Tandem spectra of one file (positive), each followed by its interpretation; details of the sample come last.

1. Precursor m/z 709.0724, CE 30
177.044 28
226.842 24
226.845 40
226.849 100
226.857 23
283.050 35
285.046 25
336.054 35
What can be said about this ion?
No annotation.

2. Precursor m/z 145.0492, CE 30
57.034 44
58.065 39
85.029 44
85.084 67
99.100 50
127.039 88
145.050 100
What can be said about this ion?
Composition C6H9O4+; not identified further.
Assigned peaks: m/z 57.034 C3H5O+ (loss of C3H4O3); m/z 85.029 C4H5O2+ (loss of C2H4O2); m/z 127.039 C6H7O3+ (loss of H2O); m/z 145.050 C6H9O4+ (precursor)

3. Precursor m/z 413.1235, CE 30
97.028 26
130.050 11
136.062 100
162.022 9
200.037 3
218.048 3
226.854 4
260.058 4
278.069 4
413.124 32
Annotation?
Likely formula C15H20N6O6S ([M+H]+, ion C15H21N6O6S+). Class: 5'-deoxyribonucleosides.
Chance of each structure for C15H20N6O6S [M+H]+: CC(=O)NC(CSCC1OC(n2cnc3c(N)ncnc32)C(O)C1O)C(=O)O (in silico) 22%; other 78%
Assigned peaks: m/z 97.028 C5H5O2+; m/z 130.050 C5H8NO3+; m/z 136.062 C5H6N5+; m/z 162.022 C5H8NO3S+; m/z 260.058 C10H14NO5S+; m/z 278.069 C10H16NO6S+; m/z 413.124 C15H21N6O6S+ (precursor)

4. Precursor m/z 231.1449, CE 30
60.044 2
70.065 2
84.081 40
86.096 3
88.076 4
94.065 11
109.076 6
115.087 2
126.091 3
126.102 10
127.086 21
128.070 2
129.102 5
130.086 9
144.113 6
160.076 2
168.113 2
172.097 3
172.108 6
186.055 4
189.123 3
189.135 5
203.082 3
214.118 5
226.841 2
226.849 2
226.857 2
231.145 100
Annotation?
Composition C9H19N4O3+; not identified further.
Assigned peaks: m/z 60.044 C2H6NO+; m/z 70.065 C4H8N+; m/z 84.081 C5H10N+; m/z 86.096 C5H12N+; m/z 88.076 C4H10NO+; m/z 94.065 C6H8N+; m/z 109.076 C6H9N2+; m/z 115.087 C5H11N2O+; m/z 126.091 C7H12NO+; m/z 126.102 C6H12N3+; m/z 127.086 C6H11N2O+; m/z 128.070 C6H10NO2+; m/z 129.102 C6H13N2O+; m/z 130.086 C6H12NO2+; m/z 144.113 C6H14N3O+ (loss of C3H5NO2); m/z 168.113 C8H14N3O+ (loss of CH5NO2); m/z 172.097 C8H14NO3+ (loss of CH5N3); m/z 172.108 C7H14N3O2+ (loss of C2H5NO); m/z 189.123 C8H17N2O3+ (loss of CH2N2); m/z 189.135 C7H17N4O2+ (loss of C2H2O); m/z 214.118 C9H16N3O3+ (loss of NH3); m/z 231.145 C9H19N4O3+ (precursor)

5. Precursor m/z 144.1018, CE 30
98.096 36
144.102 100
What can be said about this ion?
Composition C7H14NO2+; not identified further.
Assigned peaks: m/z 98.096 C6H12N+ (loss of CH2O2); m/z 144.102 C7H14NO2+ (precursor)

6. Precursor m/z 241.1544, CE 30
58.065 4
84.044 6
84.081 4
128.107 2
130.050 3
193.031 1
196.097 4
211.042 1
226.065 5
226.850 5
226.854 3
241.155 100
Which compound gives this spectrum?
Composition C12H21N2O3+; not identified further.
Assigned peaks: m/z 58.065 C3H8N+; m/z 84.044 C4H6NO+; m/z 84.081 C5H10N+; m/z 128.107 C7H14NO+; m/z 130.050 C5H8NO3+; m/z 196.097 C10H14NO3+ (loss of C2H7N); m/z 241.155 C12H21N2O3+ (precursor)

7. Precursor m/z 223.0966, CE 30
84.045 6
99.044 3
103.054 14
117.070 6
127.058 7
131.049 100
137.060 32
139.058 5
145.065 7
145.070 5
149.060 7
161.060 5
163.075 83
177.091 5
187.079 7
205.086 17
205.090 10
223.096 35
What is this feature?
Composition C12H15O4+; not identified further.
Assigned peaks: m/z 103.054 C8H7+; m/z 117.070 C9H9+; m/z 131.049 C9H7O+ (loss of C3H8O3); m/z 137.060 C8H9O2+ (loss of C4H6O2); m/z 145.065 C10H9O+ (loss of C2H6O3); m/z 149.060 C9H9O2+ (loss of C3H6O2); m/z 161.060 C10H9O2+ (loss of C2H6O2); m/z 163.075 C10H11O2+ (loss of C2H4O2); m/z 177.091 C11H13O2+ (loss of CH2O2); m/z 205.086 C12H13O3+ (loss of H2O); m/z 223.096 C12H15O4+ (precursor)

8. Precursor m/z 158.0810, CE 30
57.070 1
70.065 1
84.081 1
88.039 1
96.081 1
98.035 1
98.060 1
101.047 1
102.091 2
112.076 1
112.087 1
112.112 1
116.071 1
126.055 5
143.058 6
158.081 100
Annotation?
Composition C7H12NO3+; not identified further.
Assigned peaks: m/z 57.070 C4H9+; m/z 70.065 C4H8N+ (loss of C3H4O3); m/z 84.081 C5H10N+ (loss of C2H2O3); m/z 88.039 C3H6NO2+ (loss of C4H6O); m/z 96.081 C6H10N+ (loss of CH2O3); m/z 98.060 C5H8NO+ (loss of C2H4O2); m/z 102.091 C5H12NO+ (loss of C2O2); m/z 112.076 C6H10NO+ (loss of CH2O2); m/z 116.071 C5H10NO2+ (loss of C2H2O); m/z 126.055 C6H8NO2+ (loss of CH4O); m/z 158.081 C7H12NO3+ (precursor)
